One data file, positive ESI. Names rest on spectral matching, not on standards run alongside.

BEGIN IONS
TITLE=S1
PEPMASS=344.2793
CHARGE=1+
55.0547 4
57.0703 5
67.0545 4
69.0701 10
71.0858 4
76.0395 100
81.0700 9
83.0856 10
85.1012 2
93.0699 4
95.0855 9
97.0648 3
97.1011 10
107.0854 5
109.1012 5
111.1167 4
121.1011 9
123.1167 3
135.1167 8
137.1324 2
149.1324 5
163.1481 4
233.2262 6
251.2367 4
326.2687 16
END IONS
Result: Ion formula C19H38NO4+; adduct and structure open. Class: Carboxylic acids and derivatives. (p = 1.00). tR 6.8 min.
Peak assignments: m/z 326.2687 C19H36NO3+; m/z 233.2262 C17H29+; m/z 149.1324 C11H17+; m/z 135.1167 C10H15+; m/z 121.1011 C9H13+; m/z 111.1167 C8H15+; m/z 109.1012 C8H13+; m/z 107.0854 C8H11+; m/z 97.1011 C7H13+; m/z 95.0855 C7H11+; m/z 83.0856 C6H11+; m/z 81.0700 C6H9+; m/z 76.0395 C2H6NO2+; m/z 69.0701 C5H9+; m/z 57.0703 C4H9+; m/z 55.0547 C4H7+

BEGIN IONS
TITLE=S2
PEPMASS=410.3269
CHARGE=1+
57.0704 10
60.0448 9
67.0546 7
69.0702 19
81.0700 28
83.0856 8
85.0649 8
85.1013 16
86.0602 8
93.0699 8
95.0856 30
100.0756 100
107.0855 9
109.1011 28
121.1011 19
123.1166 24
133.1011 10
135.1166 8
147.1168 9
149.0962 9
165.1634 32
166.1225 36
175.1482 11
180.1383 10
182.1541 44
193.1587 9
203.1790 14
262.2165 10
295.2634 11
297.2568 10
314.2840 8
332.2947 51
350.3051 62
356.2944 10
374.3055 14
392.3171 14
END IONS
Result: Ion formula C24H44NO4+; adduct and structure open. (p = 0.99). tR 6.8 min.
Peak assignments: m/z 392.3171 C24H42NO3+; m/z 374.3055 C24H40NO2+; m/z 356.2944 C24H38NO+; m/z 350.3051 C22H40NO2+; m/z 332.2947 C22H38NO+; m/z 314.2840 C22H36N+; m/z 297.2568 C22H33+; m/z 295.2634 C19H35O2+; m/z 262.2165 C17H28NO+; m/z 203.1790 C15H23+; m/z 193.1587 C13H21O+; m/z 182.1541 C11H20NO+; m/z 180.1383 C11H18NO+; m/z 175.1482 C13H19+; m/z 166.1225 C10H16NO+; m/z 165.1634 C12H21+; m/z 149.0962 C10H13O+; m/z 147.1168 C11H15+; m/z 135.1166 C10H15+; m/z 133.1011 C10H13+; m/z 123.1166 C9H15+; m/z 121.1011 C9H13+; m/z 109.1011 C8H13+; m/z 107.0855 C8H11+; m/z 100.0756 C5H10NO+; m/z 95.0856 C7H11+; m/z 93.0699 C7H9+; m/z 86.0602 C4H8NO+; m/z 85.1013 C6H13+; m/z 85.0649 C5H9O+; m/z 83.0856 C6H11+; m/z 81.0700 C6H9+; m/z 69.0702 C5H9+; m/z 67.0546 C5H7+; m/z 60.0448 C2H6NO+; m/z 57.0704 C4H9+

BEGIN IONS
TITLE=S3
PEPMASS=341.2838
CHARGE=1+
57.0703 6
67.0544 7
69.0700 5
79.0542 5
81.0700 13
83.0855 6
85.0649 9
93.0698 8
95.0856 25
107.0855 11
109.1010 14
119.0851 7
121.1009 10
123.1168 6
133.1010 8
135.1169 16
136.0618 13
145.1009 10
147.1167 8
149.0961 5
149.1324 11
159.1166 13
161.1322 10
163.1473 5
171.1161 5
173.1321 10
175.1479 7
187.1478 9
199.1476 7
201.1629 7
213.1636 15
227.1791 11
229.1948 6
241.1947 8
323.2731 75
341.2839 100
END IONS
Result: Ion formula C24H37O+; adduct and structure open. (p = 1.00). tR 6.8 min.
Candidates, with the chance of each: CC(CCC=O)C1CCC2C3CCC4CC(O)CCC4(C)C3=CCC12C as [M+H-H2O]+: 4%; CC(=O)CCCC1CCC2C3CC=C4CC(O)CCC4(C)C3CCC12C as [M+H-H2O]+: 3%; Lithocholic acid, CC(CCC(=O)O)C1CCC2C3CCC4CC(O)CCC4(C)C3CCC12C as [M+H-2H2O]+: 3%; something else: 90%
Peak assignments: m/z 341.2839 C24H37O+ precursor; m/z 323.2731 C24H35+; m/z 241.1947 C18H25+; m/z 229.1948 C17H25+; m/z 227.1791 C17H23+; m/z 213.1636 C16H21+; m/z 201.1629 C15H21+; m/z 199.1476 C15H19+; m/z 187.1478 C14H19+; m/z 175.1479 C13H19+; m/z 173.1321 C13H17+; m/z 171.1161 C13H15+; m/z 163.1473 C12H19+; m/z 161.1322 C12H17+; m/z 159.1166 C12H15+; m/z 149.1324 C11H17+; m/z 149.0961 C10H13O+; m/z 147.1167 C11H15+; m/z 145.1009 C11H13+; m/z 135.1169 C10H15+; m/z 133.1010 C10H13+; m/z 123.1168 C9H15+; m/z 121.1009 C9H13+; m/z 119.0851 C9H11+; m/z 109.1010 C8H13+; m/z 107.0855 C8H11+; m/z 95.0856 C7H11+; m/z 93.0698 C7H9+; m/z 85.0649 C5H9O+; m/z 83.0855 C6H11+; m/z 81.0700 C6H9+; m/z 79.0542 C6H7+; m/z 69.0700 C5H9+; m/z 67.0544 C5H7+; m/z 57.0703 C4H9+

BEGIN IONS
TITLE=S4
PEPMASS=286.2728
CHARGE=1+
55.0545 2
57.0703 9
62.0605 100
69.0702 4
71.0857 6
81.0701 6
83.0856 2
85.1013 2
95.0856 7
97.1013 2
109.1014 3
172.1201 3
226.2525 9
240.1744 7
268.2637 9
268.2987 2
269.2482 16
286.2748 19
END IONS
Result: Pentadecanoyl Ethanolamide, C17H35NO2, [M+H]+, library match (level 2). SMILES CCCCCCCCCCCCCCC(=O)NCCO Lipid shorthand: NAE 15:0. Chain, branch and double-bond positions are not determined. tR 6.8 min.
Peak assignments: m/z 286.2748 C17H36NO2+ precursor; m/z 269.2482 C17H33O2+; m/z 268.2637 C17H34NO+; m/z 109.1014 C8H13+; m/z 95.0856 C7H11+; m/z 85.1013 C6H13+; m/z 83.0856 C6H11+; m/z 81.0701 C6H9+; m/z 71.0857 C5H11+; m/z 69.0702 C5H9+; m/z 62.0605 C2H8NO+; m/z 57.0703 C4H9+

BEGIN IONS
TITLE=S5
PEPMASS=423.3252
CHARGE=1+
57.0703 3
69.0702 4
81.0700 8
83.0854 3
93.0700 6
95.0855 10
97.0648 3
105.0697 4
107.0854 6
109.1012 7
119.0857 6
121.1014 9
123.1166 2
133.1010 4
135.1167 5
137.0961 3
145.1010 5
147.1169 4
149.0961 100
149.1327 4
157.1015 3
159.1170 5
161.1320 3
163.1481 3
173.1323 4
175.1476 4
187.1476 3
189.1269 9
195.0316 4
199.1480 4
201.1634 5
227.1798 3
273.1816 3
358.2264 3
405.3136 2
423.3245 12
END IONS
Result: Ion formula C29H43O2+; adduct and structure open. (p = 0.99). tR 6.8 min.
Peak assignments: m/z 423.3245 C29H43O2+ precursor; m/z 201.1634 C15H21+; m/z 199.1480 C15H19+; m/z 189.1269 C13H17O+; m/z 159.1170 C12H15+; m/z 149.0961 C10H13O+; m/z 147.1169 C11H15+; m/z 145.1010 C11H13+; m/z 135.1167 C10H15+; m/z 121.1014 C9H13+; m/z 119.0857 C9H11+; m/z 109.1012 C8H13+; m/z 107.0854 C8H11+; m/z 95.0855 C7H11+; m/z 93.0700 C7H9+; m/z 81.0700 C6H9+

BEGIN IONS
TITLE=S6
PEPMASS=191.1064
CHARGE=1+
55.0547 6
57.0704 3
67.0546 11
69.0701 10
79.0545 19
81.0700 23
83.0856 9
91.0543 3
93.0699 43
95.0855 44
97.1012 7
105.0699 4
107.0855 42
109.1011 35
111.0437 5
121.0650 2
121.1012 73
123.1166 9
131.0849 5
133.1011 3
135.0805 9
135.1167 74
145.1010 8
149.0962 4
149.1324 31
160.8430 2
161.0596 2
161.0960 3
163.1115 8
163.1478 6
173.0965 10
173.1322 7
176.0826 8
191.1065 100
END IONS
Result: Ion formula C12H15O2+; adduct and structure open. (p = 1.00). tR 6.9 min.
Peak assignments: m/z 191.1065 C12H15O2+ precursor; m/z 176.0826 C11H12O2+•; m/z 173.0965 C12H13O+; m/z 163.1115 C11H15O+; m/z 149.0962 C10H13O+; m/z 145.1010 C11H13+; m/z 135.1167 C10H15+; m/z 135.0805 C9H11O+; m/z 133.1011 C10H13+; m/z 131.0849 C10H11+; m/z 121.1012 C9H13+; m/z 111.0437 C6H7O2+; m/z 109.1011 C8H13+; m/z 107.0855 C8H11+; m/z 105.0699 C8H9+; m/z 95.0855 C7H11+; m/z 93.0699 C7H9+; m/z 91.0543 C7H7+; m/z 83.0856 C6H11+; m/z 81.0700 C6H9+; m/z 79.0545 C6H7+; m/z 69.0701 C5H9+; m/z 67.0546 C5H7+; m/z 55.0547 C4H7+

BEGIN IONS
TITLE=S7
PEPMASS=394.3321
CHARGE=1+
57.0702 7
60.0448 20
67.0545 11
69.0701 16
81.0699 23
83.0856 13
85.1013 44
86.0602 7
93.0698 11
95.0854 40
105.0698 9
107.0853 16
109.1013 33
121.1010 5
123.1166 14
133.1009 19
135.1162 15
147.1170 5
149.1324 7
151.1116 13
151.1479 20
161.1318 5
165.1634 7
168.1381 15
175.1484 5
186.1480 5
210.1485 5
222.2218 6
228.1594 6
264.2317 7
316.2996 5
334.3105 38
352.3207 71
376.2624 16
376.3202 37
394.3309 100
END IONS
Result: Ion formula C24H44NO3+; adduct and structure open. (p = 0.94). tR 6.9 min.
Peak assignments: m/z 394.3309 C24H44NO3+ precursor; m/z 376.3202 C24H42NO2+; m/z 352.3207 C22H42NO2+; m/z 334.3105 C22H40NO+; m/z 316.2996 C22H38N+; m/z 264.2317 C17H30NO+; m/z 228.1594 C12H22NO3+; m/z 222.2218 C15H28N+; m/z 210.1485 C12H20NO2+; m/z 186.1480 C10H20NO2+; m/z 175.1484 C13H19+; m/z 168.1381 C10H18NO+; m/z 165.1634 C12H21+; m/z 161.1318 C12H17+; m/z 151.1479 C11H19+; m/z 151.1116 C10H15O+; m/z 149.1324 C11H17+; m/z 147.1170 C11H15+; m/z 135.1162 C10H15+; m/z 133.1009 C10H13+; m/z 123.1166 C9H15+; m/z 121.1010 C9H13+; m/z 109.1013 C8H13+; m/z 107.0853 C8H11+; m/z 105.0698 C8H9+; m/z 95.0854 C7H11+; m/z 93.0698 C7H9+; m/z 86.0602 C4H8NO+; m/z 85.1013 C6H13+; m/z 83.0856 C6H11+; m/z 81.0699 C6H9+; m/z 69.0701 C5H9+; m/z 67.0545 C5H7+; m/z 60.0448 C2H6NO+; m/z 57.0702 C4H9+

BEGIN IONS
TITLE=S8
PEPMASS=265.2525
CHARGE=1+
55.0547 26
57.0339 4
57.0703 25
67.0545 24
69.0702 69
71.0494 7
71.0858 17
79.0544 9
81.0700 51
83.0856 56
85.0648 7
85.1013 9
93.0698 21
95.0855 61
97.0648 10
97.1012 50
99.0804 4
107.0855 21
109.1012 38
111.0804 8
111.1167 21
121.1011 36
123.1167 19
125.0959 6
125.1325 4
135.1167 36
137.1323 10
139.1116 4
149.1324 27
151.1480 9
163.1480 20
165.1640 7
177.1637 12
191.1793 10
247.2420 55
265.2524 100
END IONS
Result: Ion formula C18H33O+; adduct and structure open. (p = 1.00). tR 6.9 min.
Peak assignments: m/z 265.2524 C18H33O+ precursor; m/z 247.2420 C18H31+; m/z 191.1793 C14H23+; m/z 177.1637 C13H21+; m/z 165.1640 C12H21+; m/z 163.1480 C12H19+; m/z 151.1480 C11H19+; m/z 149.1324 C11H17+; m/z 139.1116 C9H15O+; m/z 137.1323 C10H17+; m/z 135.1167 C10H15+; m/z 125.1325 C9H17+; m/z 125.0959 C8H13O+; m/z 123.1167 C9H15+; m/z 121.1011 C9H13+; m/z 111.1167 C8H15+; m/z 111.0804 C7H11O+; m/z 109.1012 C8H13+; m/z 107.0855 C8H11+; m/z 99.0804 C6H11O+; m/z 97.1012 C7H13+; m/z 97.0648 C6H9O+; m/z 95.0855 C7H11+; m/z 93.0698 C7H9+; m/z 85.1013 C6H13+; m/z 85.0648 C5H9O+; m/z 83.0856 C6H11+; m/z 81.0700 C6H9+; m/z 79.0544 C6H7+; m/z 71.0858 C5H11+; m/z 71.0494 C4H7O+; m/z 69.0702 C5H9+; m/z 67.0545 C5H7+; m/z 57.0703 C4H9+; m/z 57.0339 C3H5O+; m/z 55.0547 C4H7+

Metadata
Source given for the study: environmental samples
MS platform: Q Exactive
Method: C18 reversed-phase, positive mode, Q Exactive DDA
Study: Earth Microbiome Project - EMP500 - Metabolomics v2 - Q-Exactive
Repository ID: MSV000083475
